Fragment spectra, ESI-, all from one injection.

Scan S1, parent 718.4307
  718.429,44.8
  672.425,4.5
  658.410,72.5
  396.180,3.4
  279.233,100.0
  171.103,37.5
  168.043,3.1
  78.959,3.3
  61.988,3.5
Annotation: The ion is C36H65NO11P-. Class: Glycerophospholipids.
Assigned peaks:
- 171.103: C9H15O3-
- 279.233: C18H31O2-
- 658.410: C34H61NO9P- (C2H4O2 lost)
- 672.425: C35H63NO9P- (CH2O2 lost)
- 718.429: C36H65NO11P- (precursor)

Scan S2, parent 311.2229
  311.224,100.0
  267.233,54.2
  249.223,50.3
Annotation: Ion C18H31O4-, likely [M-H]- of C18H32O4; structure open.
Assigned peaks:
- 249.223: C17H29O- (CH2O3 lost)
- 267.233: C17H31O2- (CO2 lost)
- 311.224: C18H31O4- (precursor)

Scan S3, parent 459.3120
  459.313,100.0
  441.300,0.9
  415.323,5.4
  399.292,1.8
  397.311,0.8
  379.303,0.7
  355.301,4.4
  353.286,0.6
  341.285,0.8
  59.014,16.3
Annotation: The ion is C28H43O5-.
Assigned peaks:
- 59.014: C2H3O2-
- 341.285: C24H37O- (C4H6O4 lost)
- 355.301: C25H39O- (C3H4O4 lost)
- 397.311: C27H41O2- (CH2O3 lost)
- 399.292: C26H39O3- (C2H4O2 lost)
- 441.300: C28H41O4- (H2O lost)
- 459.313: C28H43O5- (precursor)

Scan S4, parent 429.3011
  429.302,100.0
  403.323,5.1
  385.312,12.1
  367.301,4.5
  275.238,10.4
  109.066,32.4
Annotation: The ion is C27H41O4-.
Assigned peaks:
- 109.066: C7H9O-
- 275.238: C19H31O- (C8H10O3 lost)
- 367.301: C26H39O- (CH2O3 lost)
- 385.312: C26H41O2- (CO2 lost)
- 429.302: C27H41O4- (precursor)

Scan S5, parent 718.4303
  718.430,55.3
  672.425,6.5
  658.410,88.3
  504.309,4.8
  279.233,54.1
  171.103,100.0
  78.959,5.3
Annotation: The ion is C36H65NO11P-. Class: Glycerophospholipids.
Assigned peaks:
- 78.959: O3P-
- 171.103: C9H15O3-
- 279.233: C18H31O2-
- 504.309: C25H47NO7P-
- 658.410: C34H61NO9P- (C2H4O2 lost)
- 672.425: C35H63NO9P- (CH2O2 lost)
- 718.430: C36H65NO11P- (precursor)

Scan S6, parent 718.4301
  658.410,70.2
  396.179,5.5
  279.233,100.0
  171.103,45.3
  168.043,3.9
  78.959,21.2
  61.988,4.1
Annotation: The ion is C36H65NO11P-. Class: Glycerophospholipids.
Assigned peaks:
- 78.959: O3P-
- 171.103: C9H15O3-
- 279.233: C18H31O2-
- 396.179: C16H31NO8P-
- 658.410: C34H61NO9P- (C2H4O2 lost)

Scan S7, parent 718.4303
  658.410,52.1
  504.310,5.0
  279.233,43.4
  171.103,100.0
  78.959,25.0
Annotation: The ion is C36H65NO11P-.
Assigned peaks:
- 78.959: O3P-
- 171.103: C9H15O3-
- 279.233: C18H31O2-
- 504.310: C25H47NO7P-
- 658.410: C34H61NO9P- (C2H4O2 lost)

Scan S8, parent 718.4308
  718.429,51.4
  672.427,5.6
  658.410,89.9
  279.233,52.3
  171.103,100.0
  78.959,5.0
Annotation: The ion is C36H65NO11P-. Class: Glycerophospholipids.
Assigned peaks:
- 78.959: O3P-
- 171.103: C9H15O3-
- 279.233: C18H31O2-
- 658.410: C34H61NO9P- (C2H4O2 lost)
- 672.427: C35H63NO9P- (CH2O2 lost)
- 718.429: C36H65NO11P- (precursor)

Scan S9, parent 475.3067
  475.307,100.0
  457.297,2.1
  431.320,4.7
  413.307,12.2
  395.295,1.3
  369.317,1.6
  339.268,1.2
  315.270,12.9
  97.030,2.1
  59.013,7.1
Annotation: The ion is C28H43O6-.
Assigned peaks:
- 59.013: C2H3O2-
- 97.030: C5H5O2-
- 315.270: C22H35O- (C6H8O5 lost)
- 369.317: C26H41O- (C2H2O5 lost)
- 395.295: C27H39O2- (CH4O4 lost)
- 413.307: C27H41O3- (CH2O3 lost)
- 457.297: C28H41O5- (H2O lost)
- 475.307: C28H43O6- (precursor)

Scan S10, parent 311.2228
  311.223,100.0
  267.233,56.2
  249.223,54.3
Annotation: Ion C18H31O4-, likely [M-H]- of C18H32O4; structure open.
Assigned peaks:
- 249.223: C17H29O- (CH2O3 lost)
- 267.233: C17H31O2- (CO2 lost)
- 311.223: C18H31O4- (precursor)

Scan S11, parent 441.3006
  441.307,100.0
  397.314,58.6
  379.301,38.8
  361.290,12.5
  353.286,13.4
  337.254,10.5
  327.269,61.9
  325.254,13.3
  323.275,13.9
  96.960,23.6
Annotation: Ion C28H41O4-, likely [M-H]- of C28H42O4; structure open. Class: Steroids and steroid derivatives.
Assigned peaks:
- 323.275: C24H35- (C4H6O4 lost)
- 325.254: C23H33O- (C5H8O3 lost)
- 327.269: C23H35O- (C5H6O3 lost)
- 337.254: C24H33O- (C4H8O3 lost)
- 353.286: C25H37O- (C3H4O3 lost)
- 361.290: C27H37- (CH4O4 lost)
- 379.301: C27H39O- (CH2O3 lost)

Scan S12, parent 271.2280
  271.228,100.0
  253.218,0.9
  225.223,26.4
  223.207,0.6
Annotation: The ion is C16H31O3-. Class: Fatty Acyls.
Assigned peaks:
- 225.223: C15H29O- (CH2O2 lost)
- 271.228: C16H31O3- (precursor)

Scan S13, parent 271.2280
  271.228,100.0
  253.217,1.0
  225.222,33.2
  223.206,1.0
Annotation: The ion is C16H31O3-. Class: Fatty Acyls.
Assigned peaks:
- 225.222: C15H29O- (CH2O2 lost)
- 271.228: C16H31O3- (precursor)

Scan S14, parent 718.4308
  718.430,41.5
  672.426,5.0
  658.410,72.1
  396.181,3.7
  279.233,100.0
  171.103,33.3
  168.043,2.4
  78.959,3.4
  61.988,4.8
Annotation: The ion is C36H65NO11P-. Class: Glycerophospholipids.
Assigned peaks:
- 171.103: C9H15O3-
- 279.233: C18H31O2-
- 658.410: C34H61NO9P- (C2H4O2 lost)
- 672.426: C35H63NO9P- (CH2O2 lost)
- 718.430: C36H65NO11P- (precursor)

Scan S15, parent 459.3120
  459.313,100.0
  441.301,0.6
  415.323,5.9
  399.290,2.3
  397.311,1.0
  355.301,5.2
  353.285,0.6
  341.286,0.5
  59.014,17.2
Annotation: The ion is C28H43O5-.
Assigned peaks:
- 59.014: C2H3O2-
- 355.301: C25H39O- (C3H4O4 lost)
- 397.311: C27H41O2- (CH2O3 lost)
- 399.290: C26H39O3- (C2H4O2 lost)
- 415.323: C27H43O3- (CO2 lost)
- 459.313: C28H43O5- (precursor)

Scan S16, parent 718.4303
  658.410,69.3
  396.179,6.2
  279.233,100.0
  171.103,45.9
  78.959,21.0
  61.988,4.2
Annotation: The ion is C36H65NO11P-.
Assigned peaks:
- 78.959: O3P-
- 171.103: C9H15O3-
- 279.233: C18H31O2-
- 396.179: C16H31NO8P-
- 658.410: C34H61NO9P- (C2H4O2 lost)

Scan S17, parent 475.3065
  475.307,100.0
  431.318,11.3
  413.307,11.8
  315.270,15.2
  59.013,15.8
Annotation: Ion C28H43O6-, likely [M-H]- of C28H44O6; structure open.
Assigned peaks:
- 59.013: C2H3O2-
- 315.270: C22H35O- (C6H8O5 lost)
- 413.307: C27H41O3- (CH2O3 lost)
- 431.318: C27H43O4- (CO2 lost)
- 475.307: C28H43O6- (precursor)

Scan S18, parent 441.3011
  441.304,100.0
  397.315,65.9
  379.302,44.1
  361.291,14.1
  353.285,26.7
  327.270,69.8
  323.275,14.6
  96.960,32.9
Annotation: Ion C28H41O4-, likely [M-H]- of C28H42O4; structure open. Class: Steroids and steroid derivatives.
Assigned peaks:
- 323.275: C24H35- (C4H6O4 lost)
- 327.270: C23H35O- (C5H6O3 lost)
- 353.285: C25H37O- (C3H4O3 lost)
- 361.291: C27H37- (CH4O4 lost)
- 379.302: C27H39O- (CH2O3 lost)
- 441.304: C28H41O4- (precursor)
